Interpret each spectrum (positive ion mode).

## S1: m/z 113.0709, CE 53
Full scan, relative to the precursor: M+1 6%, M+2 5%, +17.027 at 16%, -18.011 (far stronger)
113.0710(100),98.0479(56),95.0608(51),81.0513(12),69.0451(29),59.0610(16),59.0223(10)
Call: Composition C5H9N2O+; not identified further. Eluted at 10.7 min.
Peaks:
59.0610: C2H7N2+ (C3H2O lost)
69.0451: C3H5N2+ (C2H4O lost)
95.0608: C5H7N2+ (H2O lost)
113.0710: C5H9N2O+ (precursor)

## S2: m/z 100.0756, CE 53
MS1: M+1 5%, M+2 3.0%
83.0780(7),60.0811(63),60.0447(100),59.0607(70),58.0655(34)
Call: Composition C5H10NO+; not identified further. Eluted at 10.7 min.
Peaks:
58.0655: C3H8N+ (C2H2O lost)
60.0447: C2H6NO+ (C3H4 lost)

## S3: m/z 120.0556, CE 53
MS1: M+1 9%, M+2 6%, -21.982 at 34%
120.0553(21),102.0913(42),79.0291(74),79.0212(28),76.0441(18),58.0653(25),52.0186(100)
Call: Composition C6H6N3+; not identified further. Eluted at 10.7 min.
Peaks:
52.0186: C3H2N+ (C3H4N2 lost)
79.0291: C4H3N2+ (C2H3N lost)
120.0553: C6H6N3+ (precursor)

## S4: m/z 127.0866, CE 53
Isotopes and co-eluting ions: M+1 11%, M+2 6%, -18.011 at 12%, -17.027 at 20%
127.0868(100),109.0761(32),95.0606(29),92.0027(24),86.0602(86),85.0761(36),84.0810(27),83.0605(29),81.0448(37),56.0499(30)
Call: Composition C6H11N2O+; not identified further. Eluted at 10.8 min.
Peaks:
56.0499: C3H6N+ (C3H5NO lost)
81.0448: C4H5N2+ (C2H6O lost)
83.0605: C4H7N2+ (C2H4O lost)
84.0810: C5H10N+ (HNCO lost)
85.0761: C4H9N2+ (C2H2O lost)
86.0602: C4H8NO+ (C2H3N lost)
95.0606: C5H7N2+ (CH4O lost)
109.0761: C6H9N2+ (H2O lost)
127.0868: C6H11N2O+ (precursor)

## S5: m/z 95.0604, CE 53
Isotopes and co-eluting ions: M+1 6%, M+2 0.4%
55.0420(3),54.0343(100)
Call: Composition C5H7N2+; not identified further. Eluted at 11.0 min.
Peaks:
54.0343: C3H4N+ (C2H3N lost)

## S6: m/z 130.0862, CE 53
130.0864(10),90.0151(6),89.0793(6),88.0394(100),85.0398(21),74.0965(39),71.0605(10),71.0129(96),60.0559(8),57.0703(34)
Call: Ion C6H12NO2+, likely [M+H]+ of C6H11NO2; structure open. Eluted at 11.0 min.
Possible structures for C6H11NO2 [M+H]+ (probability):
CC(C)NC(=O)C=CO (in silico) (0.09)
3-propoxyprop-2-enamide, CCCOC=CC(N)=O (0.03)
3-hydroxy-N-propylprop-2-enamide, CCCNC(=O)C=CO (0.03)
something else (0.85)
Peaks:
57.0703: C4H9+ (C2H3NO2 lost)
71.0129: C3H3O2+ (C3H9N lost)
74.0965: C4H12N+ (C2O2 lost)
88.0394: C3H6NO2+ (C3H6 lost)
130.0864: C6H12NO2+ (precursor)

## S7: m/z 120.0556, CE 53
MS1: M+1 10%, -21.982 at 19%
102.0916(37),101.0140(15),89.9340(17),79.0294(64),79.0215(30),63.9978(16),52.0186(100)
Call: Composition C6H6N3+; not identified further. Eluted at 11.1 min.
Peaks:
52.0186: C3H2N+ (C3H4N2 lost)
79.0294: C4H3N2+ (C2H3N lost)

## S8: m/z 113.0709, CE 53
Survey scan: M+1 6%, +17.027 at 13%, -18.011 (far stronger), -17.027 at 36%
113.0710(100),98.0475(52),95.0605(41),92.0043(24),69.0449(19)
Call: Composition C5H9N2O+; not identified further. Eluted at 11.1 min.
Peaks:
69.0449: C3H5N2+ (C2H4O lost)
95.0605: C5H7N2+ (H2O lost)
113.0710: C5H9N2O+ (precursor)

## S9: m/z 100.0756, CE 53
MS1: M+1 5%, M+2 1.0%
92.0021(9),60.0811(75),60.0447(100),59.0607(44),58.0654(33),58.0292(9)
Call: Composition C5H10NO+; not identified further. Eluted at 11.1 min.
Peaks:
58.0292: C2H4NO+ (C3H6 lost)
58.0654: C3H8N+ (C2H2O lost)
60.0447: C2H6NO+ (C3H4 lost)

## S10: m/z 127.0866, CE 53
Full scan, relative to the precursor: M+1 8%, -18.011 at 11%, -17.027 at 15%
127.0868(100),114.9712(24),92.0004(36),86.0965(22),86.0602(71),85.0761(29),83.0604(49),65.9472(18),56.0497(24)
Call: Composition C6H11N2O+; not identified further. Eluted at 11.2 min.
Peaks:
56.0497: C3H6N+ (C3H5NO lost)
83.0604: C4H7N2+ (C2H4O lost)
85.0761: C4H9N2+ (C2H2O lost)
86.0602: C4H8NO+ (C2H3N lost)
127.0868: C6H11N2O+ (precursor)

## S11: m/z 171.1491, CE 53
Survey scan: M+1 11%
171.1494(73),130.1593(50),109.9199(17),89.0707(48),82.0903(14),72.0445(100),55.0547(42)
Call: Ion C9H19N2O+, likely [M+H]+ of C9H18N2O; structure open. Eluted at 11.2 min.
Possible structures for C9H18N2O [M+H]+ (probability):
3-Cyclohexyl-1,1-dimethylurea, CN(C)C(=O)NC1CCCCC1 (0.26)
something else (0.74)
Peaks:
55.0547: C4H7+ (C5H12N2O lost)
72.0445: C3H6NO+ (C6H13N lost)
89.0707: C3H9N2O+ (C6H10 lost)
171.1494: C9H19N2O+ (precursor)

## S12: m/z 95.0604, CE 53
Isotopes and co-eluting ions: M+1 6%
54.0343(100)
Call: Composition C5H7N2+; not identified further. Eluted at 11.4 min.
Peaks:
54.0343: C3H4N+ (C2H3N lost)

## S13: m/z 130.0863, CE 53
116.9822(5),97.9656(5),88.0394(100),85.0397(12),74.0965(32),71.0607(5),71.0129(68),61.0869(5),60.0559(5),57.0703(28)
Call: Ion C6H12NO2+, likely [M+H]+ of C6H11NO2; structure open. Eluted at 11.4 min.
Possible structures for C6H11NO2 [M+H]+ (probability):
CC(C)NC(=O)C=CO (in silico) (0.09)
3-propoxyprop-2-enamide, CCCOC=CC(N)=O (0.03)
3-hydroxy-N-propylprop-2-enamide, CCCNC(=O)C=CO (0.03)
something else (0.85)
Peaks:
57.0703: C4H9+ (C2H3NO2 lost)
71.0129: C3H3O2+ (C3H9N lost)
74.0965: C4H12N+ (C2O2 lost)
88.0394: C3H6NO2+ (C3H6 lost)

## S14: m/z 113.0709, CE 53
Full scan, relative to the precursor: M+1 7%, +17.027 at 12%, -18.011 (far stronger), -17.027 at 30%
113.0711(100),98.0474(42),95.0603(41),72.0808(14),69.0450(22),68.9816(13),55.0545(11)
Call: Ion C5H9N2O+, likely [M+H]+ of C5H8N2O; structure open. Eluted at 11.5 min.
Peaks:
55.0545: C4H7+ (CH2N2O lost)
69.0450: C3H5N2+ (C2H4O lost)
95.0603: C5H7N2+ (H2O lost)
113.0711: C5H9N2O+ (precursor)

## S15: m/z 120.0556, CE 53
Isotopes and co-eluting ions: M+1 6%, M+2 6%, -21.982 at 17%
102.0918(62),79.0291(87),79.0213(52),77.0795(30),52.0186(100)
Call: Composition C6H6N3+; not identified further. Eluted at 11.5 min.
Peaks:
52.0186: C3H2N+ (C3H4N2 lost)
79.0291: C4H3N2+ (C2H3N lost)

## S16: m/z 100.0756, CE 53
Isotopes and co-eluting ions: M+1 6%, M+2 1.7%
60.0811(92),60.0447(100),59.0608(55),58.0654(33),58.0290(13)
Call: Composition C5H10NO+; not identified further. Eluted at 11.5 min.
Peaks:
58.0290: C2H4NO+ (C3H6 lost)
58.0654: C3H8N+ (C2H2O lost)
60.0447: C2H6NO+ (C3H4 lost)

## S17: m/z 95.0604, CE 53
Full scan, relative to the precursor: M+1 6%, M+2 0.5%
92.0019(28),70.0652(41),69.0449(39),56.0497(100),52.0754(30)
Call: Composition C5H7N2+; not identified further. Eluted at 11.5 min.
Possible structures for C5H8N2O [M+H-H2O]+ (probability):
OCCn1ccnc1 (0.13)
something else (0.87)
Peaks:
56.0497: C3H6N+ (C2HN lost)
69.0449: C3H5N2+ (C2H2 lost)

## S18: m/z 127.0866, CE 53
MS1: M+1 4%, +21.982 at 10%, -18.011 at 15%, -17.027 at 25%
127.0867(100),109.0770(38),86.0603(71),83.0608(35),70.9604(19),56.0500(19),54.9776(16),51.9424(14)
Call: Composition C6H11N2O+; not identified further. Eluted at 11.6 min.
Peaks:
56.0500: C3H6N+ (C3H5NO lost)
83.0608: C4H7N2+ (C2H4O lost)
86.0603: C4H8NO+ (C2H3N lost)
109.0770: C6H9N2+ (H2O lost)
127.0867: C6H11N2O+ (precursor)

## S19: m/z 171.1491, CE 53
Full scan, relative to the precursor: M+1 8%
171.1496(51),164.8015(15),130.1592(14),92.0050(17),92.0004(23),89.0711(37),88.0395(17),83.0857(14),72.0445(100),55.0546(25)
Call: Ion C9H19N2O+, likely [M+H]+ of C9H18N2O; structure open. Eluted at 11.6 min.
Possible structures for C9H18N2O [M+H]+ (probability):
3-Cyclohexyl-1,1-dimethylurea, CN(C)C(=O)NC1CCCCC1 (0.25)
something else (0.75)
Peaks:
55.0546: C4H7+ (C5H12N2O lost)
72.0445: C3H6NO+ (C6H13N lost)
83.0857: C6H11+ (C3H8N2O lost)
89.0711: C3H9N2O+ (C6H10 lost)
171.1496: C9H19N2O+ (precursor)

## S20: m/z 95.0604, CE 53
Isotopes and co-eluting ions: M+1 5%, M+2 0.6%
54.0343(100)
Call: Composition C5H7N2+; not identified further. Eluted at 11.7 min.
Peaks:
54.0343: C3H4N+ (C2H3N lost)

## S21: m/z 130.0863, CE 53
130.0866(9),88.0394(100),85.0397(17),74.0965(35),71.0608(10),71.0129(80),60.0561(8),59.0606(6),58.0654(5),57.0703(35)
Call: Ion C6H12NO2+, likely [M+H]+ of C6H11NO2; structure open. Eluted at 11.7 min.
Possible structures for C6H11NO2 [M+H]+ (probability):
CC(C)NC(=O)C=CO (in silico) (0.09)
3-propoxyprop-2-enamide, CCCOC=CC(N)=O (0.03)
3-hydroxy-N-propylprop-2-enamide, CCCNC(=O)C=CO (0.03)
something else (0.85)
Peaks:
57.0703: C4H9+ (C2H3NO2 lost)
58.0654: C3H8N+ (C3H4O2 lost)
71.0129: C3H3O2+ (C3H9N lost)
74.0965: C4H12N+ (C2O2 lost)
88.0394: C3H6NO2+ (C3H6 lost)
130.0866: C6H12NO2+ (precursor)

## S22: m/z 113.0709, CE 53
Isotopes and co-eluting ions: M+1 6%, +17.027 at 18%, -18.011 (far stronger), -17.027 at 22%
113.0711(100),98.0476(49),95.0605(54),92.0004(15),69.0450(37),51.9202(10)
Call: Composition C5H9N2O+; not identified further. Eluted at 11.8 min.
Peaks:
69.0450: C3H5N2+ (C2H4O lost)
95.0605: C5H7N2+ (H2O lost)
113.0711: C5H9N2O+ (precursor)

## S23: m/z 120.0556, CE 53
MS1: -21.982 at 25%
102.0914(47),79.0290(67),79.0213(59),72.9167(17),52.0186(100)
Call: Composition C6H6N3+; not identified further. Eluted at 11.8 min.
Peaks:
52.0186: C3H2N+ (C3H4N2 lost)
79.0290: C4H3N2+ (C2H3N lost)

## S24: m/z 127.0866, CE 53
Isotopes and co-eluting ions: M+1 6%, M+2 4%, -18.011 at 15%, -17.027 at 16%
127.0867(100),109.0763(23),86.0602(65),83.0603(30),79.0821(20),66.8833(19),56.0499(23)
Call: Composition C6H11N2O+; not identified further. Eluted at 11.9 min.
Peaks:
56.0499: C3H6N+ (C3H5NO lost)
83.0603: C4H7N2+ (C2H4O lost)
86.0602: C4H8NO+ (C2H3N lost)
109.0763: C6H9N2+ (H2O lost)
127.0867: C6H11N2O+ (precursor)

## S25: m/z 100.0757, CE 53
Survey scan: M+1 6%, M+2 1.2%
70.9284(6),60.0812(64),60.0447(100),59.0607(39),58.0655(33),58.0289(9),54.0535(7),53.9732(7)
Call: Composition C5H10NO+; not identified further. Eluted at 12.0 min.
Peaks:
58.0289: C2H4NO+ (C3H6 lost)
58.0655: C3H8N+ (C2H2O lost)
60.0447: C2H6NO+ (C3H4 lost)

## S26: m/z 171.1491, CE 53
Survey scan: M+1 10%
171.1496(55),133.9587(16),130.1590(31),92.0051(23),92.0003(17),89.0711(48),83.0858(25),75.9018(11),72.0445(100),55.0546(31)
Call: Ion C9H19N2O+, likely [M+H]+ of C9H18N2O; structure open. Eluted at 12.0 min.
Possible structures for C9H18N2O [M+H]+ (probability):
3-Cyclohexyl-1,1-dimethylurea, CN(C)C(=O)NC1CCCCC1 (0.25)
something else (0.75)
Peaks:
55.0546: C4H7+ (C5H12N2O lost)
72.0445: C3H6NO+ (C6H13N lost)
83.0858: C6H11+ (C3H8N2O lost)
89.0711: C3H9N2O+ (C6H10 lost)
171.1496: C9H19N2O+ (precursor)

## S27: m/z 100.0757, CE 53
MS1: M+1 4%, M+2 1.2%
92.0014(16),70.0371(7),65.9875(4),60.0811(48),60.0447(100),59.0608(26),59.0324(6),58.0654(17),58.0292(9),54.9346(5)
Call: Composition C5H10NO+; not identified further. Eluted at 12.0 min.
Peaks:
58.0292: C2H4NO+ (C3H6 lost)
58.0654: C3H8N+ (C2H2O lost)
60.0447: C2H6NO+ (C3H4 lost)

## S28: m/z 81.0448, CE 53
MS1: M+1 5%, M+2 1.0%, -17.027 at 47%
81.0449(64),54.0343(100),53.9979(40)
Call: Ion C4H5N2+, likely [M+H]+ of C4H4N2; structure open. Eluted at 12.0 min.
Possible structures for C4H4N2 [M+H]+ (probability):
Pyrimidine, c1cncnc1 (0.30)
Pyrazine, c1cnccn1 (0.17)
Succinonitrile, N#CCCC#N (0.09)
Pyridazine, c1ccnnc1 (0.08)
cyclobut-3-ene-1,2-diimine, N=c1ccc1=N (0.06)
something else (0.30)
Peaks:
54.0343: C3H4N+ (HCN lost)
81.0449: C4H5N2+ (precursor)

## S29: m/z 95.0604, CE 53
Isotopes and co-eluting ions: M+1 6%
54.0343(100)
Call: Composition C5H7N2+; not identified further. Eluted at 12.1 min.
Peaks:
54.0343: C3H4N+ (C2H3N lost)

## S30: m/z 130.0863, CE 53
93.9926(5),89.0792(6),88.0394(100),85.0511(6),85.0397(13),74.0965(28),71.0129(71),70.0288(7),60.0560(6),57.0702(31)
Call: Ion C6H12NO2+, likely [M+H]+ of C6H11NO2; structure open. Eluted at 12.1 min.
Possible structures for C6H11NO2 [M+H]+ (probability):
CC(C)NC(=O)C=CO (in silico) (0.09)
3-propoxyprop-2-enamide, CCCOC=CC(N)=O (0.03)
3-hydroxy-N-propylprop-2-enamide, CCCNC(=O)C=CO (0.03)
something else (0.85)
Peaks:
57.0702: C4H9+ (C2H3NO2 lost)
70.0288: C3H4NO+ (C3H8O lost)
71.0129: C3H3O2+ (C3H9N lost)
74.0965: C4H12N+ (C2O2 lost)
88.0394: C3H6NO2+ (C3H6 lost)

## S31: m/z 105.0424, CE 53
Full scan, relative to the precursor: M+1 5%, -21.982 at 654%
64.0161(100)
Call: Composition C4H6N2Na+; not identified further. This ion alone may not settle the call. Eluted at 12.2 min.
Peaks:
64.0161: C2H3NNa+ (C2H3N lost)

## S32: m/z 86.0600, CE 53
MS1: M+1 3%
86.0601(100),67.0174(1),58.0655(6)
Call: Composition C4H8NO+; not identified further. This ion alone may not settle the call. Eluted at 12.2 min.
Peaks:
58.0655: C3H8N+ (CO lost)
86.0601: C4H8NO+ (precursor)

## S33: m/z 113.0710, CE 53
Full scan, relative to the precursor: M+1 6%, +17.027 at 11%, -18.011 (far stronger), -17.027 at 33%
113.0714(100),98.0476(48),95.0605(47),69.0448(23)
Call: Composition C5H9N2O+; not identified further. Eluted at 12.2 min.
Peaks:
69.0448: C3H5N2+ (C2H4O lost)
95.0605: C5H7N2+ (H2O lost)
113.0714: C5H9N2O+ (precursor)

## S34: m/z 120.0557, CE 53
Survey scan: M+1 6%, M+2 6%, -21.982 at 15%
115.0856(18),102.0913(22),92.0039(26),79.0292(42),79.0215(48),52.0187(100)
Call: Composition C6H6N3+; not identified further. Eluted at 12.2 min.
Peaks:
52.0187: C3H2N+ (C3H4N2 lost)
79.0292: C4H3N2+ (C2H3N lost)

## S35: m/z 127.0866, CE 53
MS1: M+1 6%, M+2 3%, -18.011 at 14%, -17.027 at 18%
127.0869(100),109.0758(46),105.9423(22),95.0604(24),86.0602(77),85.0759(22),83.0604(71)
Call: Composition C6H11N2O+; not identified further. Eluted at 12.3 min.
Peaks:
83.0604: C4H7N2+ (C2H4O lost)
85.0759: C4H9N2+ (C2H2O lost)
86.0602: C4H8NO+ (C2H3N lost)
95.0604: C5H7N2+ (CH4O lost)
109.0758: C6H9N2+ (H2O lost)
127.0869: C6H11N2O+ (precursor)

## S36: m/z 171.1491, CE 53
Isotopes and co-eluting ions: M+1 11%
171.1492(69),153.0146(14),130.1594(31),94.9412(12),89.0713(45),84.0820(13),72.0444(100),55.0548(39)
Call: Ion C9H19N2O+, likely [M+H]+ of C9H18N2O; structure open. Eluted at 12.4 min.
Possible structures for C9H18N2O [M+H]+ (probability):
3-Cyclohexyl-1,1-dimethylurea, CN(C)C(=O)NC1CCCCC1 (0.25)
something else (0.75)
Peaks:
55.0548: C4H7+ (C5H12N2O lost)
72.0444: C3H6NO+ (C6H13N lost)
89.0713: C3H9N2O+ (C6H10 lost)
171.1492: C9H19N2O+ (precursor)

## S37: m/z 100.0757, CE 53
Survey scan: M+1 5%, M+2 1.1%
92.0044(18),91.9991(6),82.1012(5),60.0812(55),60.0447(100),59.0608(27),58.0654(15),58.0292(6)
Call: Composition C5H10NO+; not identified further. Eluted at 12.4 min.
Peaks:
58.0292: C2H4NO+ (C3H6 lost)
58.0654: C3H8N+ (C2H2O lost)
60.0447: C2H6NO+ (C3H4 lost)

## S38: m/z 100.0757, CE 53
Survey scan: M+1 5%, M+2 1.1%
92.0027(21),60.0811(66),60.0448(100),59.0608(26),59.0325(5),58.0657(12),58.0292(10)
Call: Composition C5H10NO+; not identified further. Eluted at 12.4 min.
Peaks:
58.0292: C2H4NO+ (C3H6 lost)
58.0657: C3H8N+ (C2H2O lost)
60.0448: C2H6NO+ (C3H4 lost)

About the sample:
Instrument: Thermo Q Exactive Orbitrap
Run type: blank
Dataset: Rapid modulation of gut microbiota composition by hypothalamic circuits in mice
